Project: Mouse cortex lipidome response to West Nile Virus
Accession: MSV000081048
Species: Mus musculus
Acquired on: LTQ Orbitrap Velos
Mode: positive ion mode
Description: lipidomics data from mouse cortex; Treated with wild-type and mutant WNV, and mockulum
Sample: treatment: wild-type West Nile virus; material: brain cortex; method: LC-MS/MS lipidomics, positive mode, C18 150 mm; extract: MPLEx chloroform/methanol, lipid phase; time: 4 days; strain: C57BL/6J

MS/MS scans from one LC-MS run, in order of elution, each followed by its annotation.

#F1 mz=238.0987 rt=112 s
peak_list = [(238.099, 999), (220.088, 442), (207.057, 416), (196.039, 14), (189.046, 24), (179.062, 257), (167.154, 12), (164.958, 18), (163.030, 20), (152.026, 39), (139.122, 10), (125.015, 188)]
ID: Ketamine, CNC1(c2ccccc2Cl)CCCCC1=O or a close isomer (C13H16ClNO, [M+H]+). Class: Benzene and substituted derivatives. Estimated probability 0.95.
Ranked candidates for C13H16ClNO [M+H]+: 0.46 Ketamine, CNC1(c2ccccc2Cl)CCCCC1=O; 0.54 none of these
Peaks: 238.099 C13H17ClNO+ precursor; 220.088 C13H15ClN+ loss of H2O; 207.057 C12H12ClO+ loss of CH5N; 189.046 C12H10Cl+ loss of CH7NO; 179.062 C11H12Cl+ loss of C2H5NO; 163.030 C10H8Cl+ loss of C3H9NO; 152.026 C8H7ClN+ loss of C5H10O; 125.015 C7H6Cl+ loss of C6H11NO

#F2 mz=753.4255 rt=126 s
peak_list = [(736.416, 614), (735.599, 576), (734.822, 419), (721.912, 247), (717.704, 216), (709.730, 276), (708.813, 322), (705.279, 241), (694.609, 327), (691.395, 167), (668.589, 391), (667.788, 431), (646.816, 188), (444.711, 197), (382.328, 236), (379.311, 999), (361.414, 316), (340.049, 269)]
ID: Not annotated.

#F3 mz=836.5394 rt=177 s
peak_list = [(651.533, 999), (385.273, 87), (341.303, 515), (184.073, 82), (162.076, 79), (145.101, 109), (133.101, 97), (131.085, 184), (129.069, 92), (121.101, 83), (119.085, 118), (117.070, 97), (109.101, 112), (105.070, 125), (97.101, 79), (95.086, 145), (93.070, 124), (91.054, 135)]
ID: Lipid: PS 40:6 (C46H78NO10P, [M+H]+).
Peaks: 385.273 C25H37O3+; 341.303 C21H41O3+; 162.076 C6H12NO4+; 145.101 C11H13+; 133.101 C10H13+; 131.085 C10H11+; 129.069 C10H9+; 121.101 C9H13+; 119.085 C9H11+; 117.070 C9H9+; 109.101 C8H13+; 105.070 C8H9+; 97.101 C7H13+; 95.086 C7H11+; 93.070 C7H9+; 91.054 C7H7+

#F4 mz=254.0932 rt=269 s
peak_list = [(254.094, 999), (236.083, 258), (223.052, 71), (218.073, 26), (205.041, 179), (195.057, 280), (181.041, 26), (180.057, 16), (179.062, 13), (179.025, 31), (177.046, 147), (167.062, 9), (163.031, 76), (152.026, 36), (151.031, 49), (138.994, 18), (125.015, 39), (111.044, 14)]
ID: C13H17ClNO2+; most likely C13H16ClNO2 as [M+H]+. No structure assigned. Class: Benzene and substituted derivatives. Estimated probability 0.99.
Ranked candidates for C13H16ClNO2 [M+H]+: 0.38 Cyclohexanone, 2-(2-chlorophenyl)-6-hydroxy-2-(methylamino), CNC1(c2ccccc2Cl)CCCC(O)C1=O; 0.11 CNC1(c2ccccc2Cl)CCC(O)CC1=O; 0.06 4-Hydroxyketamine, CNC1(c2ccccc2Cl)CC(O)CCC1=O; 0.45 none of these
Peaks: 254.094 C13H17ClNO2+ precursor; 236.083 C13H15ClNO+ loss of H2O; 223.052 C12H12ClO2+ loss of CH5N; 218.073 C13H13ClN+ loss of 2 H2O; 205.041 C12H10ClO+ loss of CH7NO; 195.057 C11H12ClO+ loss of C2H5NO; 181.041 C10H10ClO+ loss of C3H7NO; 180.057 C10H11ClN+ loss of C3H6O2; 179.062 C11H12Cl+ loss of C2H5NO2; 179.025 C10H8ClO+ loss of C3H9NO; 177.046 C11H10Cl+ loss of C2H7NO2; 163.031 C10H8Cl+ loss of C3H9NO2; 152.026 C8H7ClN+ loss of C5H10O2; 151.031 C9H8Cl+ loss of C4H9NO2; 138.994 C7H4ClO+ loss of C6H13NO; 125.015 C7H6Cl+ loss of C6H11NO2; 111.044 C6H7O2+ loss of C7H10ClN

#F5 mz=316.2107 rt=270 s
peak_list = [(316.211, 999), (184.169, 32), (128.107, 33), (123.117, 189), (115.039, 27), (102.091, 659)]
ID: C16H30NO5+; most likely C16H29NO5 as [M+H]+. No structure assigned. Estimated probability 0.90.
Ranked candidates for C16H29NO5 [M+H]+: 0.11 COC(=O)CCC(=O)OCCN1C(C)(C)CC(O)CC1(C)C; 0.03 CC1(C)CC(OC(=O)CCCC(=O)O)CC(C)(C)N1CCO (in silico); 0.03 COC(=O)CCC(=O)OC1CC(C)(C)N(CCO)C(C)(C)C1 (in silico); 0.83 none of these
Peaks: 316.211 C16H30NO5+ precursor; 184.169 C11H22NO+ loss of C5H8O4; 128.107 C7H14NO+ loss of C9H16O4; 123.117 C9H15+ loss of C7H15NO5; 115.039 C5H7O3+; 102.091 C5H12NO+

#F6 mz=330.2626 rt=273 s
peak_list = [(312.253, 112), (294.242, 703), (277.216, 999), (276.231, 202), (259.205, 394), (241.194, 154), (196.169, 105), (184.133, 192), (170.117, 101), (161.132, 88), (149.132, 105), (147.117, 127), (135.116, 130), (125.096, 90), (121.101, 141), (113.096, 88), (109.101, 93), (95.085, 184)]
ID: Composition C18H36NO4+; not identified further. Class: Fatty Acyls. Estimated probability 1.00.
Peaks: 312.253 C18H34NO3+ loss of H2O; 294.242 C18H32NO2+ loss of 2 H2O; 277.216 C18H29O2+ loss of 2 H2O + NH3; 276.231 C18H30NO+ loss of 3 H2O; 259.205 C18H27O+ loss of H9NO3; 241.194 C18H25+ loss of H11NO4; 196.169 C12H22NO+ loss of C6H14O3; 184.133 C10H18NO2+ loss of C8H18O2; 170.117 C9H16NO2+ loss of C9H20O2; 161.132 C12H17+ loss of C6H19NO4; 149.132 C11H17+ loss of C7H19NO4; 147.117 C11H15+ loss of C7H21NO4; 135.116 C10H15+ loss of C8H21NO4; 125.096 C8H13O+; 121.101 C9H13+; 113.096 C7H13O+; 109.101 C8H13+; 95.085 C7H11+

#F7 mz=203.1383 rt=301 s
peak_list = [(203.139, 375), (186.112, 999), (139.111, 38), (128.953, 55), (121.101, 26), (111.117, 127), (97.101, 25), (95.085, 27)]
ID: Tentative composition C9H19N2O3+. Estimated probability 0.83.
Peaks: 203.139 C9H19N2O3+ precursor; 186.112 C9H16NO3+ loss of NH3; 111.117 C8H15+ loss of CH4N2O3

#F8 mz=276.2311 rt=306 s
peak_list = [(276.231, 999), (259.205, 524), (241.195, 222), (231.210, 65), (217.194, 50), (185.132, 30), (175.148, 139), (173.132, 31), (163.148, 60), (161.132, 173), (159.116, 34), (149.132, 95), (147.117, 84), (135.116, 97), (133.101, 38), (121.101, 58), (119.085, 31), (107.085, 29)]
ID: Composition C18H30NO+; not identified further. Estimated probability 0.98.
Peaks: 276.231 C18H30NO+ precursor; 259.205 C18H27O+ loss of NH3; 241.195 C18H25+ loss of H2O + NH3; 231.210 C17H27+ loss of CH3NO; 217.194 C16H25+ loss of C2H5NO; 175.148 C13H19+ loss of C5H11NO; 173.132 C13H17+ loss of C5H13NO; 163.148 C12H19+ loss of C6H11NO; 161.132 C12H17+ loss of C6H13NO; 159.116 C12H15+ loss of C6H15NO; 149.132 C11H17+ loss of C7H13NO; 147.117 C11H15+ loss of C7H15NO; 135.116 C10H15+ loss of C8H15NO; 133.101 C10H13+ loss of C8H17NO; 121.101 C9H13+ loss of C9H17NO; 119.085 C9H11+ loss of C9H19NO; 107.085 C8H11+ loss of C10H19NO

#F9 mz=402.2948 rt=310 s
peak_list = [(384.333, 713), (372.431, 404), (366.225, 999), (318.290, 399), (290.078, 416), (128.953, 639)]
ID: No confident match or formula.

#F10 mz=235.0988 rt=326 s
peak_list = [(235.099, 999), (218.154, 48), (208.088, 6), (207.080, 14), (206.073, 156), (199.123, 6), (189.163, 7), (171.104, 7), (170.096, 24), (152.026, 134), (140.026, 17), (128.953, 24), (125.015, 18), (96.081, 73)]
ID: Formula only (level 4): C13H15ClN2, [M+H]+.
Peaks: 235.099 C13H16ClN2+ precursor; 208.088 C12H15ClN+ loss of HCN; 206.073 C12H13ClN+ loss of CH3N; 170.096 C12H12N+ loss of CH4ClN; 152.026 C8H7ClN+ loss of C5H9N; 140.026 C7H7ClN+ loss of C6H9N; 125.015 C7H6Cl+ loss of C6H10N2; 96.081 C6H10N+ loss of C7H6ClN

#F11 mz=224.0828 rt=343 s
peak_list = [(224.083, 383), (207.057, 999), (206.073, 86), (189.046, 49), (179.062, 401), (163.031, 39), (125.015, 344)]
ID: [M+H]+ of C12H14ClNO. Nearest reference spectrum Norketamine, NC1(c2ccccc2Cl)CCCCC1=O; the fit is partial, so an isomer is as likely.
Peaks: 224.083 C12H15ClNO+ precursor; 207.057 C12H12ClO+ loss of NH3; 206.073 C12H13ClN+ loss of H2O; 189.046 C12H10Cl+ loss of H2O + NH3; 179.062 C11H12Cl+ loss of CH3NO; 163.031 C10H8Cl+ loss of C2H7NO; 125.015 C7H6Cl+ loss of C5H9NO

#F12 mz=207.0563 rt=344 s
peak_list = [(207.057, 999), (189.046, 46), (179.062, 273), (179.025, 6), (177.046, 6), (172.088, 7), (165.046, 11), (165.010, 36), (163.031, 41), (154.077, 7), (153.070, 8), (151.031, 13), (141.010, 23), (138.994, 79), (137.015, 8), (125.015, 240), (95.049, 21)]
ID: Composition C12H12ClO+; not identified further. Estimated probability 0.99.
Ranked candidates: 0.22 2-(2-chlorophenyl)-2-hydroxycyclohexan-1-one, O=C1CCCCC1(O)c1ccccc1Cl as [M+H-H2O]+; 0.04 2-(4-chlorophenyl)cyclohex-2-en-1-one, O=C1CCCC=C1c1ccc(Cl)cc1 as [M+H]+; 0.04 2-[(2-chlorophenyl)methylidene]cyclopentan-1-one, O=C1CCCC1=Cc1ccccc1Cl as [M+H]+; 0.70 none of these
Peaks: 207.057 C12H12ClO+ precursor; 189.046 C12H10Cl+ loss of H2O; 179.062 C11H12Cl+ loss of CO; 165.010 C9H6ClO+ loss of C3H6; 163.031 C10H8Cl+ loss of C2H4O; 151.031 C9H8Cl+ loss of C3H4O; 141.010 C7H6ClO+ loss of C5H6; 138.994 C7H4ClO+ loss of C5H8; 125.015 C7H6Cl+ loss of C5H6O; 95.049 C6H7O+ loss of C6H5Cl

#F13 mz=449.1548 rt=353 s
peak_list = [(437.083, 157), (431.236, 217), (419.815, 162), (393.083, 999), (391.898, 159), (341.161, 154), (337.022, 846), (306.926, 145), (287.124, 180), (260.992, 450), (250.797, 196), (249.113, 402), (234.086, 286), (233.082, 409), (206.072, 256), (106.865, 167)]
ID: Unknown.

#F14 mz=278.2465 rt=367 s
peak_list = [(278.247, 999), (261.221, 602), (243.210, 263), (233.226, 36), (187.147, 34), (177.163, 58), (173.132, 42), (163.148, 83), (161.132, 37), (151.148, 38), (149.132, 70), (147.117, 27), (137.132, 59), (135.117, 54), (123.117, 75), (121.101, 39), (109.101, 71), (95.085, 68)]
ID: Composition C18H32NO+; not identified further. Estimated probability 0.99.
Peaks: 278.247 C18H32NO+ precursor; 261.221 C18H29O+ loss of NH3; 243.210 C18H27+ loss of H2O + NH3; 233.226 C17H29+ loss of CH3NO; 177.163 C13H21+ loss of C5H11NO; 163.148 C12H19+ loss of C6H13NO; 161.132 C12H17+ loss of C6H15NO; 151.148 C11H19+ loss of C7H13NO; 149.132 C11H17+ loss of C7H15NO; 147.117 C11H15+ loss of C7H17NO; 137.132 C10H17+ loss of C8H15NO; 135.117 C10H15+ loss of C8H17NO; 123.117 C9H15+ loss of C9H17NO; 121.101 C9H13+ loss of C9H19NO; 109.101 C8H13+ loss of C10H19NO; 95.085 C7H11+ loss of C11H21NO

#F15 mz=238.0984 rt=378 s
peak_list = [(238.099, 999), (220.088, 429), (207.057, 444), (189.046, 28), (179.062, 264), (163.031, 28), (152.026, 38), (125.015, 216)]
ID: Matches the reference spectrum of Ketamine. Formula C13H16ClNO, ion [M+H]+, structure CNC1(c2ccccc2Cl)CCCCC1=O. Class: Benzenoids > Benzene and substituted derivatives.
Peaks: 238.099 C13H17ClNO+ precursor; 220.088 C13H15ClN+ loss of H2O; 207.057 C12H12ClO+ loss of CH5N; 189.046 C12H10Cl+ loss of CH7NO; 179.062 C11H12Cl+ loss of C2H5NO; 163.031 C10H8Cl+ loss of C3H9NO; 152.026 C8H7ClN+ loss of C5H10O; 125.015 C7H6Cl+ chlorobenzyl

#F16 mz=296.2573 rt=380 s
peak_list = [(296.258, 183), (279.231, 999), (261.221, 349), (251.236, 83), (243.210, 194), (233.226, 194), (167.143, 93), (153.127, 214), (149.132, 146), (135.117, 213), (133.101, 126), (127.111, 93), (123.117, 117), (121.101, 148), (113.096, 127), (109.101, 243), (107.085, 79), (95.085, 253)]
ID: Composition C18H34NO2+; not identified further. Estimated probability 1.00.
Peaks: 296.258 C18H34NO2+ precursor; 279.231 C18H31O2+ loss of NH3; 261.221 C18H29O+ loss of H2O + NH3; 251.236 C17H31O+ loss of CH3NO; 243.210 C18H27+ loss of 2 H2O + NH3; 233.226 C17H29+ loss of CH5NO2; 167.143 C11H19O+ loss of C7H15NO; 153.127 C10H17O+ loss of C8H17NO; 149.132 C11H17+ loss of C7H17NO2; 135.117 C10H15+ loss of C8H19NO2; 133.101 C10H13+ loss of C8H21NO2; 127.111 C8H15O+ loss of C10H19NO; 123.117 C9H15+ loss of C9H19NO2; 121.101 C9H13+ loss of C9H21NO2; 113.096 C7H13O+ loss of C11H21NO; 109.101 C8H13+ loss of C10H21NO2; 107.085 C8H11+ loss of C10H23NO2; 95.085 C7H11+

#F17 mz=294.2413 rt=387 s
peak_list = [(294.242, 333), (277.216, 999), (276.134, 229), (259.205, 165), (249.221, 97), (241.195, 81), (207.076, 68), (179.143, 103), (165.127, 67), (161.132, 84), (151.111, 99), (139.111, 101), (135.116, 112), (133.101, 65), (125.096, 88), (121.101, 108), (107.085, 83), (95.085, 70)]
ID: Composition C18H32NO2+; not identified further. Estimated probability 0.98.
Peaks: 294.242 C18H32NO2+ precursor; 277.216 C18H29O2+ loss of NH3; 259.205 C18H27O+ loss of H2O + NH3; 249.221 C17H29O+ loss of CH3NO; 241.195 C18H25+ loss of 2 H2O + NH3; 179.143 C12H19O+ loss of C6H13NO; 165.127 C11H17O+ loss of C7H15NO; 161.132 C12H17+ loss of C6H15NO2; 151.111 C10H15O+ loss of C8H17NO; 139.111 C9H15O+ loss of C9H17NO; 135.116 C10H15+ loss of C8H17NO2; 133.101 C10H13+ loss of C8H19NO2; 125.096 C8H13O+ loss of C10H19NO; 121.101 C9H13+ loss of C9H19NO2; 107.085 C8H11+ loss of C10H21NO2; 95.085 C7H11+ loss of C11H21NO2

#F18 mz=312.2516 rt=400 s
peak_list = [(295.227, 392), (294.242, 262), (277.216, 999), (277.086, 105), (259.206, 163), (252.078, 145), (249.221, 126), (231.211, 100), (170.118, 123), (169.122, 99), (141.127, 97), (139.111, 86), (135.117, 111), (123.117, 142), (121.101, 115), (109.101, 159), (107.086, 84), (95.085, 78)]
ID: Composition C18H34NO3+; not identified further. Estimated probability 1.00.
Peaks: 295.227 C18H31O3+ loss of NH3; 294.242 C18H32NO2+ loss of H2O; 277.216 C18H29O2+ loss of H2O + NH3; 259.206 C18H27O+ loss of 2 H2O + NH3; 249.221 C17H29O+ loss of CH5NO2; 231.211 C17H27+ loss of CH7NO3; 170.118 C9H16NO2+ loss of C9H18O; 169.122 C10H17O2+ loss of C8H17NO; 141.127 C9H17O+ loss of C9H17NO2; 139.111 C9H15O+ loss of C9H19NO2; 135.117 C10H15+ loss of C8H19NO3; 123.117 C9H15+ loss of C9H19NO3; 121.101 C9H13+ loss of C9H21NO3; 109.101 C8H13+; 107.086 C8H11+; 95.085 C7H11+

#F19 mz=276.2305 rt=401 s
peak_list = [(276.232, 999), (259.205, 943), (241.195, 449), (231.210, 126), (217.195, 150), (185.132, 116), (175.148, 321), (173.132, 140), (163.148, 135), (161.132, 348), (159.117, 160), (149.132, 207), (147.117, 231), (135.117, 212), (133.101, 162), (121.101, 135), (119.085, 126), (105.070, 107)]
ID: Composition C18H30NO+; not identified further. Estimated probability 0.98.
Peaks: 276.232 C18H30NO+ precursor; 259.205 C18H27O+ loss of NH3; 241.195 C18H25+ loss of H2O + NH3; 231.210 C17H27+ loss of CH3NO; 217.195 C16H25+ loss of C2H5NO; 175.148 C13H19+ loss of C5H11NO; 173.132 C13H17+ loss of C5H13NO; 163.148 C12H19+ loss of C6H11NO; 161.132 C12H17+ loss of C6H13NO; 159.117 C12H15+ loss of C6H15NO; 149.132 C11H17+ loss of C7H13NO; 147.117 C11H15+ loss of C7H15NO; 135.117 C10H15+ loss of C8H15NO; 133.101 C10H13+ loss of C8H17NO; 121.101 C9H13+ loss of C9H17NO; 119.085 C9H11+ loss of C9H19NO; 105.070 C8H9+ loss of C10H21NO

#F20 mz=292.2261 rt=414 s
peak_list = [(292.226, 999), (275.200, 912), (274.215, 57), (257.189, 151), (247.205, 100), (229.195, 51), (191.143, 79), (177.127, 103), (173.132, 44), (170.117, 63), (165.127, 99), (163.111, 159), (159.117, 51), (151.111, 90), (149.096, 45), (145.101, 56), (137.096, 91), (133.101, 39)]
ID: Composition C18H30NO2+; not identified further. Estimated probability 1.00.
Peaks: 292.226 C18H30NO2+ precursor; 275.200 C18H27O2+ loss of NH3; 274.215 C18H28NO+ loss of H2O; 257.189 C18H25O+ loss of H2O + NH3; 247.205 C17H27O+ loss of CH3NO; 229.195 C17H25+ loss of CH5NO2; 191.143 C13H19O+ loss of C5H11NO; 177.127 C12H17O+ loss of C6H13NO; 173.132 C13H17+ loss of C5H13NO2; 170.117 C9H16NO2+ loss of C9H14; 165.127 C11H17O+ loss of C7H13NO; 163.111 C11H15O+ loss of C7H15NO; 159.117 C12H15+ loss of C6H15NO2; 151.111 C10H15O+ loss of C8H15NO; 149.096 C10H13O+ loss of C8H17NO; 145.101 C11H13+ loss of C7H17NO2; 137.096 C9H13O+ loss of C9H17NO; 133.101 C10H13+ loss of C8H17NO2
